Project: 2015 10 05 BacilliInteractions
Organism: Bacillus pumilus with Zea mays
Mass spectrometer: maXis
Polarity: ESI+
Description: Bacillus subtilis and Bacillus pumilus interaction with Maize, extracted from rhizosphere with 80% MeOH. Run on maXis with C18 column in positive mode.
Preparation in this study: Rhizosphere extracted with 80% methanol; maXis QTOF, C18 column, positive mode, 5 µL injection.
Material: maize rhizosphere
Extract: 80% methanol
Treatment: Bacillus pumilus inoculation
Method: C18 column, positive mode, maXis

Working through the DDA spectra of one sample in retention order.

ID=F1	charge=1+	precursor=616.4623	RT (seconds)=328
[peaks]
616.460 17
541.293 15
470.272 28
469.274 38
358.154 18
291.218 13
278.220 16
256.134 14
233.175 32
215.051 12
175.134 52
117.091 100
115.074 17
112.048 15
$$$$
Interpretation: Ion formula C30H66NO11+; adduct and structure open. Another ion of the same compound would help confirm this. (p = 0.90).
Peaks: 117.091: C6H13O2+; 175.134: C9H19O3+; 233.175: C12H25O4+; 256.134: C16H18NO2+; 291.218: C15H31O5+; 616.460: C30H66NO11+ precursor

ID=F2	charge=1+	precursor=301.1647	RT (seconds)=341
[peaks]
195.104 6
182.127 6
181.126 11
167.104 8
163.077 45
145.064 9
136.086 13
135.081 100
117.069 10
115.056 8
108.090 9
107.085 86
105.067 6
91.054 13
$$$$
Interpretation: Likely formula C15H24O6 ([M+H]+, ion C15H25O6+). (p = 0.94).
Peaks: 91.054: C7H7+; 107.085: C8H11+ (C7H14O6 lost); 117.069: C9H9+ (C6H16O6 lost); 135.081: C9H11O+ (C6H14O5 lost); 145.064: C10H9O+ (C5H16O5 lost); 163.077: C10H11O2+ (C5H14O4 lost)

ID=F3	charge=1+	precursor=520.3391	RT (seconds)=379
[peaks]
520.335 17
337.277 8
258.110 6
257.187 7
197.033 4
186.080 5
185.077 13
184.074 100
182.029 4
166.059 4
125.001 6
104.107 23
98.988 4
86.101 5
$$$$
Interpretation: Level 3: LPC 18:2 | C26H50NO7P | [M+H]+. Double-bond position and branching are not determined.
Peaks: 104.107: C5H14NO+; 125.001: C2H6O4P+; 184.074: C5H15NO4P+; 258.110: C8H21NO6P+; 520.335: C26H51NO7P+ precursor
